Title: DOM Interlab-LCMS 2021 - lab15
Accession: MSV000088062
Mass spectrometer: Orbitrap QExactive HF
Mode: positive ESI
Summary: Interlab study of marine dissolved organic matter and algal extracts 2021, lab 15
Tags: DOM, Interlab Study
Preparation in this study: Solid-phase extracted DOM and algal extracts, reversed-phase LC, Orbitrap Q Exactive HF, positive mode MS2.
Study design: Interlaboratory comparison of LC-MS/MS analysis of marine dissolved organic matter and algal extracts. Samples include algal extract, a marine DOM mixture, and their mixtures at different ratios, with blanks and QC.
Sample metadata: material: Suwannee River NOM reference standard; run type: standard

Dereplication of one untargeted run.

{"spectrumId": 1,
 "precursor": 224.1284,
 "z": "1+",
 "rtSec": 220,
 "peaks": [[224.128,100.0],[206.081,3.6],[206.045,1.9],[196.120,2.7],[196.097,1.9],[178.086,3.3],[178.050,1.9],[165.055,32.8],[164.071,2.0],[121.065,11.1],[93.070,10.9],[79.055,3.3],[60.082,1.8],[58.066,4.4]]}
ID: The ion is C12H18NO3+.
Peaks: 58.066: C3H8N+; 60.082: C3H10N+; 79.055: C6H7+; 93.070: C7H9+; 121.065: C8H9O+; 164.071: C9H10NO2+ loss of C3H8O; 165.055: C9H9O3+ loss of C3H9N; 178.086: C10H12NO2+ loss of C2H6O; 196.097: C10H14NO3+ loss of C2H4; 224.128: precursor

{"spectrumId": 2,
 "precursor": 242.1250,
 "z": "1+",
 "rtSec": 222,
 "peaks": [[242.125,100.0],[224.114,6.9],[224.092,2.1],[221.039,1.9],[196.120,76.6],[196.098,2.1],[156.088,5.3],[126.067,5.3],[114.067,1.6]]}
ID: Ion C9H16N5O3+, likely [M+H]+ of C9H15N5O3; structure open. Class: Carboxylic acids and derivatives.
Peaks: 126.067: C5H8N3O+; 156.088: C5H10N5O+ loss of C4H6O2; 196.120: C8H14N5O+ loss of CH2O2; 224.114: C9H14N5O2+ loss of H2O; 242.125: precursor
Ranked candidates for C9H15N5O3 [M+H]+: CCNc1nc(NC(C)(C)C(=O)O)[nH]c(=O)n1 (44%); other (56%)

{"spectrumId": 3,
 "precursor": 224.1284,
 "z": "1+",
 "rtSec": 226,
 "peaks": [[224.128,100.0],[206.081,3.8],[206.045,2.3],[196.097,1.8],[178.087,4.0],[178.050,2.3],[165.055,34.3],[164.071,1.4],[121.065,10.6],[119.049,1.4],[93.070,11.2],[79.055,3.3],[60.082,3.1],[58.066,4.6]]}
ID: The ion is C12H18NO3+.
Peaks: 58.066: C3H8N+; 60.082: C3H10N+; 79.055: C6H7+; 93.070: C7H9+; 119.049: C8H7O+; 121.065: C8H9O+; 165.055: C9H9O3+ loss of C3H9N; 178.087: C10H12NO2+ loss of C2H6O; 196.097: C10H14NO3+ loss of C2H4; 224.128: precursor

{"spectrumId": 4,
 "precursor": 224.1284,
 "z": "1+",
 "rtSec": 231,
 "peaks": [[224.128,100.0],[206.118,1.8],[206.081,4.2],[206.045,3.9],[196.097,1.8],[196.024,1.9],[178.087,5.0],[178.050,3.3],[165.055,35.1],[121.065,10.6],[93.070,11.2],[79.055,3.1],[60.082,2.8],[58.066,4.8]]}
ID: The ion is C12H18NO3+.
Peaks: 58.066: C3H8N+; 60.082: C3H10N+; 79.055: C6H7+; 93.070: C7H9+; 121.065: C8H9O+; 165.055: C9H9O3+ loss of C3H9N; 178.087: C10H12NO2+ loss of C2H6O; 196.097: C10H14NO3+ loss of C2H4; 206.118: C12H16NO2+ loss of H2O; 224.128: precursor

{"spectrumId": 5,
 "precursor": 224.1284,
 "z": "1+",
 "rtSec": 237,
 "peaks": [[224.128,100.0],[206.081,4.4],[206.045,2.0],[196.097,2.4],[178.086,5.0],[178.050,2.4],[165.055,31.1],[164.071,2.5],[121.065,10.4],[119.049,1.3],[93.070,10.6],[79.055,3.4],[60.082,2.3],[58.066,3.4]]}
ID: The ion is C12H18NO3+.
Peaks: 58.066: C3H8N+; 60.082: C3H10N+; 79.055: C6H7+; 93.070: C7H9+; 119.049: C8H7O+; 121.065: C8H9O+; 164.071: C9H10NO2+ loss of C3H8O; 165.055: C9H9O3+ loss of C3H9N; 178.086: C10H12NO2+ loss of C2H6O; 196.097: C10H14NO3+ loss of C2H4; 224.128: precursor

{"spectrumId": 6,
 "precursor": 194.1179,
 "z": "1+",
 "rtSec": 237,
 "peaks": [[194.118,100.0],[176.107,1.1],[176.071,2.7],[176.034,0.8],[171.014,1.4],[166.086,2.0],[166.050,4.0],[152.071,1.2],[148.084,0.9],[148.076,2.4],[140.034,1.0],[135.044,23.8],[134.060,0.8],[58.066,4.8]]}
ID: Ion C11H16NO2+, likely [M+H]+ of C11H15NO2; structure open.
Peaks: 58.066: C3H8N+; 135.044: C8H7O2+ loss of C3H9N; 148.076: C9H10NO+ loss of C2H6O; 152.071: C8H10NO2+ loss of C3H6; 166.086: C9H12NO2+ loss of C2H4; 176.107: C11H14NO+ loss of H2O; 194.118: precursor

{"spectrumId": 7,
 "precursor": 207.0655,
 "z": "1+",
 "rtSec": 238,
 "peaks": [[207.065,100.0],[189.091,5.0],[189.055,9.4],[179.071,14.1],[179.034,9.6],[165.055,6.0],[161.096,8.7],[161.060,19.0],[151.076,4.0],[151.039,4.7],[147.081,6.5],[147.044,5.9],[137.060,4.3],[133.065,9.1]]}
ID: The ion is C11H11O4+.
Peaks: 133.065: C9H9O+ loss of C2H2O3; 137.060: C8H9O2+ loss of C3H2O2; 147.044: C9H7O2+ loss of C2H4O2; 151.039: C8H7O3+ loss of C3H4O; 151.076: C9H11O2+ loss of C2O2; 161.060: C10H9O2+ loss of CH2O2; 165.055: C9H9O3+ loss of C2H2O; 179.034: C9H7O4+ loss of C2H4; 179.071: C10H11O3+ loss of CO; 189.055: C11H9O3+ loss of H2O; 207.065: precursor

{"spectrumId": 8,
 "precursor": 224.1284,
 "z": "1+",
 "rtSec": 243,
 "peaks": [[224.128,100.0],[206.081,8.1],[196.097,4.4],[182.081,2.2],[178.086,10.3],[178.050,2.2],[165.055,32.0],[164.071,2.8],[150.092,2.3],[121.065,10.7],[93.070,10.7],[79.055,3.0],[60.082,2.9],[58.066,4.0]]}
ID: The ion is C12H18NO3+.
Peaks: 58.066: C3H8N+; 60.082: C3H10N+; 79.055: C6H7+; 93.070: C7H9+; 121.065: C8H9O+; 150.092: C9H12NO+ loss of C3H6O2; 164.071: C9H10NO2+ loss of C3H8O; 165.055: C9H9O3+ loss of C3H9N; 178.086: C10H12NO2+ loss of C2H6O; 182.081: C9H12NO3+ loss of C3H6; 196.097: C10H14NO3+ loss of C2H4; 224.128: precursor

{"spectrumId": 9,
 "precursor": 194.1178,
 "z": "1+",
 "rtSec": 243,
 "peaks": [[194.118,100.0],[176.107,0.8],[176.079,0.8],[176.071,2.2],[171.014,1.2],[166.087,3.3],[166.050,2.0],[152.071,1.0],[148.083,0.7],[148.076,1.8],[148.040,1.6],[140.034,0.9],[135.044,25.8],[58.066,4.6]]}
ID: Ion C11H16NO2+, likely [M+H]+ of C11H15NO2; structure open.
Peaks: 58.066: C3H8N+; 135.044: C8H7O2+ loss of C3H9N; 148.076: C9H10NO+ loss of C2H6O; 166.087: C9H12NO2+ loss of C2H4; 194.118: precursor

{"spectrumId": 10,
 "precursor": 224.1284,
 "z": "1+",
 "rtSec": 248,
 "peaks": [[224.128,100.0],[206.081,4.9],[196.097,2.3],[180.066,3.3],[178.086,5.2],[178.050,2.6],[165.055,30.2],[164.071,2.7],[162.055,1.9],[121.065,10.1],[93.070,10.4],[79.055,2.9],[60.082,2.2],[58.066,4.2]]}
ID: The ion is C12H18NO3+.
Peaks: 58.066: C3H8N+; 60.082: C3H10N+; 79.055: C6H7+; 93.070: C7H9+; 121.065: C8H9O+; 162.055: C9H8NO2+ loss of C3H10O; 164.071: C9H10NO2+ loss of C3H8O; 165.055: C9H9O3+ loss of C3H9N; 178.086: C10H12NO2+ loss of C2H6O; 180.066: C9H10NO3+ loss of C3H8; 224.128: precursor

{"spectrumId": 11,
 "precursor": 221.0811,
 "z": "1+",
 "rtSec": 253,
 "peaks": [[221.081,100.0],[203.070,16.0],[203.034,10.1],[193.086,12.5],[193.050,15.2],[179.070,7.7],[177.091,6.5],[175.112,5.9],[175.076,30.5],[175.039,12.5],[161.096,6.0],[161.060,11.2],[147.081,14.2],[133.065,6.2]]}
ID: The ion is C12H13O4+.
Peaks: 133.065: C9H9O+ loss of C3H4O3; 147.081: C10H11O+ loss of C2H2O3; 161.060: C10H9O2+ loss of C2H4O2; 175.039: C10H7O3+ loss of C2H6O; 175.076: C11H11O2+ loss of CH2O2; 177.091: C11H13O2+ loss of CO2; 179.070: C10H11O3+ loss of C2H2O; 193.050: C10H9O4+ loss of C2H4; 193.086: C11H13O3+ loss of CO; 203.070: C12H11O3+ loss of H2O; 221.081: precursor

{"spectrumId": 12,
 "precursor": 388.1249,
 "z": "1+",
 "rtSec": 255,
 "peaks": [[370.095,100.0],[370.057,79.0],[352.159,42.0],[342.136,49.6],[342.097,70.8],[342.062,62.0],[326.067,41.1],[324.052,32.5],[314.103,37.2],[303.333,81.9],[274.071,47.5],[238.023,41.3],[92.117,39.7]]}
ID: No confident match or formula.

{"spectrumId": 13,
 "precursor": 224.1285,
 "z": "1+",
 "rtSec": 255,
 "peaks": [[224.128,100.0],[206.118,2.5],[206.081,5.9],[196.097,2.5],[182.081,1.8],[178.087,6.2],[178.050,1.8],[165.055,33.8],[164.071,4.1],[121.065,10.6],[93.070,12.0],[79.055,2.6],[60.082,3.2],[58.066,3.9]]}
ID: The ion is C12H18NO3+.
Peaks: 58.066: C3H8N+; 60.082: C3H10N+; 79.055: C6H7+; 93.070: C7H9+; 121.065: C8H9O+; 164.071: C9H10NO2+ loss of C3H8O; 165.055: C9H9O3+ loss of C3H9N; 178.087: C10H12NO2+ loss of C2H6O; 182.081: C9H12NO3+ loss of C3H6; 196.097: C10H14NO3+ loss of C2H4; 206.118: C12H16NO2+ loss of H2O; 224.128: precursor

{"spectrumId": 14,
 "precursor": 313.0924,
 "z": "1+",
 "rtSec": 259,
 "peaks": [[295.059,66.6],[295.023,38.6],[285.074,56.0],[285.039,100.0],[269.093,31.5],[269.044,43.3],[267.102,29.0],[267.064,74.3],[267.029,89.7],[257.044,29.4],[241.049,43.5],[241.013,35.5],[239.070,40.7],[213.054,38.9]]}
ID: No confident match or formula.

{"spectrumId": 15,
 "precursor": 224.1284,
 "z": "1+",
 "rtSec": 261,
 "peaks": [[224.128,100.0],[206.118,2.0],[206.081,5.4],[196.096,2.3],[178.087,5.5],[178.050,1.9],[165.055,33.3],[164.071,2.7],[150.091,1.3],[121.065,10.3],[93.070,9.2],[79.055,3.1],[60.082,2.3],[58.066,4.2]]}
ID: The ion is C12H18NO3+.
Peaks: 58.066: C3H8N+; 60.082: C3H10N+; 79.055: C6H7+; 93.070: C7H9+; 121.065: C8H9O+; 164.071: C9H10NO2+ loss of C3H8O; 165.055: C9H9O3+ loss of C3H9N; 178.087: C10H12NO2+ loss of C2H6O; 206.118: C12H16NO2+ loss of H2O; 224.128: precursor

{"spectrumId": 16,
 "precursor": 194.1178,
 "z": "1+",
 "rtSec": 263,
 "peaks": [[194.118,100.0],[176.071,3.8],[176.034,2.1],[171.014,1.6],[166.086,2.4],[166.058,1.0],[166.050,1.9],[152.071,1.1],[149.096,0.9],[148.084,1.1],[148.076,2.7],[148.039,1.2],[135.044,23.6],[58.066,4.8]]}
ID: The ion is C11H16NO2+.
Peaks: 58.066: C3H8N+; 135.044: C8H7O2+ loss of C3H9N; 148.076: C9H10NO+ loss of C2H6O; 152.071: C8H10NO2+ loss of C3H6; 166.086: C9H12NO2+ loss of C2H4; 194.118: precursor
Ranked candidates: isoproterenol, CC(C)NCC(O)c1ccc(O)c(O)c1 as [M+H-H2O]+ (14%); 2-phenyl-2-(propan-2-ylamino)acetic acid, CC(C)NC(C(=O)O)c1ccccc1 as [M+H]+ (6%); (4-carboxyphenyl)methyl-trimethylazanium, C[N+](C)(C)Cc1ccc(C(=O)O)cc1 as [M]+ (5%); 2-phenyl-2-(propylamino)acetic acid, CCCNC(C(=O)O)c1ccccc1 as [M+H]+ (4%); other (71%)

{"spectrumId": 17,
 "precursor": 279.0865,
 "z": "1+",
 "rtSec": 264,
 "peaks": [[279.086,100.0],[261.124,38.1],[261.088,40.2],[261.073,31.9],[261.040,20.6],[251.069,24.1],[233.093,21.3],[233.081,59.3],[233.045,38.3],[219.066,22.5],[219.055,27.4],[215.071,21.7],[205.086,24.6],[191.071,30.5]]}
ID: The ion is C14H15O6+.
Peaks: 191.071: C11H11O3+ loss of C3H4O3; 205.086: C12H13O3+ loss of C2H2O3; 215.071: C13H11O3+ loss of CH2O2 + H2O; 219.066: C12H11O4+ loss of C2H4O2; 233.045: C12H9O5+ loss of C2H6O; 233.081: C13H13O4+ loss of CH2O2; 279.086: precursor

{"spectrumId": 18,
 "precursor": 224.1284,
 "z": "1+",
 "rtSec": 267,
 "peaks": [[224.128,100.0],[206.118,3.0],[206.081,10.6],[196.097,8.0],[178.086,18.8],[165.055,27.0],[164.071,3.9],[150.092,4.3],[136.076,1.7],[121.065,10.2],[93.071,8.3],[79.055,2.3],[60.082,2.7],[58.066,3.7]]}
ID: The ion is C12H18NO3+.
Peaks: 58.066: C3H8N+; 60.082: C3H10N+; 79.055: C6H7+; 93.071: C7H9+; 121.065: C8H9O+; 136.076: C8H10NO+ loss of C4H8O2; 150.092: C9H12NO+ loss of C3H6O2; 164.071: C9H10NO2+ loss of C3H8O; 165.055: C9H9O3+ loss of C3H9N; 178.086: C10H12NO2+ loss of C2H6O; 196.097: C10H14NO3+ loss of C2H4; 206.118: C12H16NO2+ loss of H2O; 224.128: precursor

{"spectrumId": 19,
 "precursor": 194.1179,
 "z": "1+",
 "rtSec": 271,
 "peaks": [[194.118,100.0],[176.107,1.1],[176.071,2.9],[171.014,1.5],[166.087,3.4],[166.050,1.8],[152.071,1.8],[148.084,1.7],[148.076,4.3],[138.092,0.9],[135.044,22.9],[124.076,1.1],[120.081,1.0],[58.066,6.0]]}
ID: Ion C11H16NO2+, likely [M+H]+ of C11H15NO2; structure open.
Peaks: 58.066: C3H8N+; 120.081: C8H10N+ loss of C3H6O2; 124.076: C7H10NO+ loss of C4H6O; 135.044: C8H7O2+ loss of C3H9N; 138.092: C8H12NO+ loss of C3H4O; 148.076: C9H10NO+ loss of C2H6O; 152.071: C8H10NO2+ loss of C3H6; 166.087: C9H12NO2+ loss of C2H4; 176.107: C11H14NO+ loss of H2O; 194.118: precursor

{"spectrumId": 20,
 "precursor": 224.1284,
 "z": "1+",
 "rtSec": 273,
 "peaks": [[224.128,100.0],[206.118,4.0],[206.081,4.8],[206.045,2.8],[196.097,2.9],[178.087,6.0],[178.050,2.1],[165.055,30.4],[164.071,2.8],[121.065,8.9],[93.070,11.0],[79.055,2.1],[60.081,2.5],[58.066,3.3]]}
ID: The ion is C12H18NO3+.
Peaks: 58.066: C3H8N+; 60.081: C3H10N+; 79.055: C6H7+; 93.070: C7H9+; 121.065: C8H9O+; 164.071: C9H10NO2+ loss of C3H8O; 165.055: C9H9O3+ loss of C3H9N; 178.087: C10H12NO2+ loss of C2H6O; 196.097: C10H14NO3+ loss of C2H4; 206.118: C12H16NO2+ loss of H2O; 224.128: precursor

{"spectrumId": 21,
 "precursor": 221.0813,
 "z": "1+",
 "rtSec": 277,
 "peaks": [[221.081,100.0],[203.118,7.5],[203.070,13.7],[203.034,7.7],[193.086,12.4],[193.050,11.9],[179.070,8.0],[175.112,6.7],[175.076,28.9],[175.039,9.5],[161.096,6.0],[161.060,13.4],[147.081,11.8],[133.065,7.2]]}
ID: The ion is C12H13O4+.
Peaks: 133.065: C9H9O+ loss of C3H4O3; 147.081: C10H11O+ loss of C2H2O3; 161.060: C10H9O2+ loss of C2H4O2; 175.039: C10H7O3+ loss of C2H6O; 175.076: C11H11O2+ loss of CH2O2; 179.070: C10H11O3+ loss of C2H2O; 193.050: C10H9O4+ loss of C2H4; 193.086: C11H13O3+ loss of CO; 203.070: C12H11O3+ loss of H2O; 221.081: precursor

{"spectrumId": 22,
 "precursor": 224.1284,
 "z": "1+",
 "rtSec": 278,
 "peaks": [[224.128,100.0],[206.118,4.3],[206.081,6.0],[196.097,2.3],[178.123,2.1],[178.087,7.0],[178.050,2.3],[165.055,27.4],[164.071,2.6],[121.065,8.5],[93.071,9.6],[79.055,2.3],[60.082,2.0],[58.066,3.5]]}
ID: The ion is C12H18NO3+.
Peaks: 58.066: C3H8N+; 60.082: C3H10N+; 79.055: C6H7+; 93.071: C7H9+; 121.065: C8H9O+; 164.071: C9H10NO2+ loss of C3H8O; 165.055: C9H9O3+ loss of C3H9N; 178.087: C10H12NO2+ loss of C2H6O; 178.123: C11H16NO+ loss of CH2O2; 196.097: C10H14NO3+ loss of C2H4; 206.118: C12H16NO2+ loss of H2O; 224.128: precursor

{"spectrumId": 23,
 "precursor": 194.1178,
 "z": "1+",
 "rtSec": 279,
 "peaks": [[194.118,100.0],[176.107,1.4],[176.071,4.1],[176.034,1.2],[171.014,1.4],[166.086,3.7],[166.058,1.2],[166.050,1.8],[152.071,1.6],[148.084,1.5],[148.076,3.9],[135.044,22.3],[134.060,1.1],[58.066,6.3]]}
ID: Ion C11H16NO2+, likely [M+H]+ of C11H15NO2; structure open.
Peaks: 58.066: C3H8N+; 134.060: C8H8NO+ loss of C3H8O; 135.044: C8H7O2+ loss of C3H9N; 148.076: C9H10NO+ loss of C2H6O; 152.071: C8H10NO2+ loss of C3H6; 166.086: C9H12NO2+ loss of C2H4; 176.107: C11H14NO+ loss of H2O; 194.118: precursor

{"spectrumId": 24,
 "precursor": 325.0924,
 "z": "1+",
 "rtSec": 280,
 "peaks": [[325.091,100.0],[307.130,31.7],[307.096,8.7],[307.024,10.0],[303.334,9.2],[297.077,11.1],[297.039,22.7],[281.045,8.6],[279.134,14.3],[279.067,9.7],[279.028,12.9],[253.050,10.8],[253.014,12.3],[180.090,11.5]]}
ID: Not annotated.

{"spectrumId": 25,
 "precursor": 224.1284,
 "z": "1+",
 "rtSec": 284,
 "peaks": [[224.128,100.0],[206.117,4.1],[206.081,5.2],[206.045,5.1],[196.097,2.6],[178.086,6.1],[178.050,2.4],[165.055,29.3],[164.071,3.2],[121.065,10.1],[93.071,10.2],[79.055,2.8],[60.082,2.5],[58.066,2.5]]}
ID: The ion is C12H18NO3+.
Peaks: 58.066: C3H8N+; 60.082: C3H10N+; 79.055: C6H7+; 93.071: C7H9+; 121.065: C8H9O+; 164.071: C9H10NO2+ loss of C3H8O; 165.055: C9H9O3+ loss of C3H9N; 178.086: C10H12NO2+ loss of C2H6O; 196.097: C10H14NO3+ loss of C2H4; 224.128: precursor

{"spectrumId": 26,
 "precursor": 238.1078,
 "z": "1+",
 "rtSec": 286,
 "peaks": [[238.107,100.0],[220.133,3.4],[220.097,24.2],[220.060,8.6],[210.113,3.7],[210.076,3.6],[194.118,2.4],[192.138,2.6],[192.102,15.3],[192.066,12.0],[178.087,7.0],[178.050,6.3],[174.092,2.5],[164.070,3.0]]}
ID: The ion is C12H16NO4+.
Peaks: 164.070: C9H10NO2+ loss of C3H6O2; 174.092: C11H12NO+ loss of CH2O2 + H2O; 178.050: C9H8NO3+ loss of C3H8O; 178.087: C10H12NO2+ loss of C2H4O2; 192.066: C10H10NO3+ loss of C2H6O; 192.102: C11H14NO2+ loss of CH2O2; 194.118: C11H16NO2+ loss of CO2; 210.076: C10H12NO4+ loss of C2H4; 210.113: C11H16NO3+ loss of CO; 220.097: C12H14NO3+ loss of H2O; 238.107: precursor

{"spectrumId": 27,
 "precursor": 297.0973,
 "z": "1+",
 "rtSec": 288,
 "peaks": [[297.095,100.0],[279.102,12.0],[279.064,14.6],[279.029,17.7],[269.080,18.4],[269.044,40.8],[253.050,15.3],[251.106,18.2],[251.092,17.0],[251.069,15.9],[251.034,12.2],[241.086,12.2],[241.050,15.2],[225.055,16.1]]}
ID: Unassigned.

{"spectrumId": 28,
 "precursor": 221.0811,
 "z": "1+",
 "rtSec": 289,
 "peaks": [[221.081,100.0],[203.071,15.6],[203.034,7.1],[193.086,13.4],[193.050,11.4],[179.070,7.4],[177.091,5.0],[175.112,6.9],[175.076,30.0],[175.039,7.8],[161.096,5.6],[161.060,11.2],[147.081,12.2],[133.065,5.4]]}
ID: The ion is C12H13O4+.
Peaks: 133.065: C9H9O+ loss of C3H4O3; 147.081: C10H11O+ loss of C2H2O3; 161.060: C10H9O2+ loss of C2H4O2; 175.039: C10H7O3+ loss of C2H6O; 175.076: C11H11O2+ loss of CH2O2; 177.091: C11H13O2+ loss of CO2; 179.070: C10H11O3+ loss of C2H2O; 193.050: C10H9O4+ loss of C2H4; 193.086: C11H13O3+ loss of CO; 203.071: C12H11O3+ loss of H2O; 221.081: precursor

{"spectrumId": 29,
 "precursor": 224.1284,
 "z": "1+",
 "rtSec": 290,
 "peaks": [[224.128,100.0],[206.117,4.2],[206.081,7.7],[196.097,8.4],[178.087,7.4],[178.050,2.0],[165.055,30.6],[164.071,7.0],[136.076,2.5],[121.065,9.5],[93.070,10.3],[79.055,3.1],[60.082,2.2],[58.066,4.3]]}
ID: The ion is C12H18NO3+.
Peaks: 58.066: C3H8N+; 60.082: C3H10N+; 79.055: C6H7+; 93.070: C7H9+; 121.065: C8H9O+; 136.076: C8H10NO+ loss of C4H8O2; 164.071: C9H10NO2+ loss of C3H8O; 165.055: C9H9O3+ loss of C3H9N; 178.087: C10H12NO2+ loss of C2H6O; 196.097: C10H14NO3+ loss of C2H4; 206.117: C12H16NO2+ loss of H2O; 224.128: precursor

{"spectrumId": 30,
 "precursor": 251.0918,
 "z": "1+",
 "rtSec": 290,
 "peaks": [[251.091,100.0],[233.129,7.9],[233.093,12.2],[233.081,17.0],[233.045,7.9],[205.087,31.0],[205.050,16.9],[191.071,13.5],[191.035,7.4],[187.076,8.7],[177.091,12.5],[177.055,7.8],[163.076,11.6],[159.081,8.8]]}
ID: The ion is C13H15O5+.
Peaks: 159.081: C11H11O+ loss of C2H4O4; 163.076: C10H11O2+ loss of C3H4O3; 177.055: C10H9O3+ loss of C3H6O2; 177.091: C11H13O2+ loss of C2H2O3; 187.076: C12H11O2+ loss of CH2O2 + H2O; 191.035: C10H7O4+ loss of C3H8O; 191.071: C11H11O3+ loss of C2H4O2; 205.050: C11H9O4+ loss of C2H6O; 205.087: C12H13O3+ loss of CH2O2; 233.081: C13H13O4+ loss of H2O; 251.091: precursor

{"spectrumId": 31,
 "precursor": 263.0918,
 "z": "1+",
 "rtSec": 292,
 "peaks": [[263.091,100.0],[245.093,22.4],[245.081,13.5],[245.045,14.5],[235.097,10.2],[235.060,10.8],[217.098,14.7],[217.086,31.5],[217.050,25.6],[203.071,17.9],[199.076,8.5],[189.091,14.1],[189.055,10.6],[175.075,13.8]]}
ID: The ion is C14H15O5+.
Peaks: 175.075: C11H11O2+ loss of C3H4O3; 189.055: C11H9O3+ loss of C3H6O2; 189.091: C12H13O2+ loss of C2H2O3; 199.076: C13H11O2+ loss of CH2O2 + H2O; 203.071: C12H11O3+ loss of C2H4O2; 217.050: C12H9O4+ loss of C2H6O; 217.086: C13H13O3+ loss of CH2O2; 235.060: C12H11O5+ loss of C2H4; 235.097: C13H15O4+ loss of CO; 263.091: precursor

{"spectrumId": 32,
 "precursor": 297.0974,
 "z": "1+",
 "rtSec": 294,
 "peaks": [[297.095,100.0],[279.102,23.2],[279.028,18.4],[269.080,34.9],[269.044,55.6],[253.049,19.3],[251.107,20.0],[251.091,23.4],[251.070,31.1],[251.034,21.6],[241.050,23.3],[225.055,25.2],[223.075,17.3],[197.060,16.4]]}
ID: No confident match or formula.

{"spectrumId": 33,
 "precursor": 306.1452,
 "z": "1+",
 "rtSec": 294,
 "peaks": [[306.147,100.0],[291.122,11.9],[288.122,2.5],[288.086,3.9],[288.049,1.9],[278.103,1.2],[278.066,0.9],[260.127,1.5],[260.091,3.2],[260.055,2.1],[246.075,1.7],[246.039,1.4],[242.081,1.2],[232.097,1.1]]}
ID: No annotation.
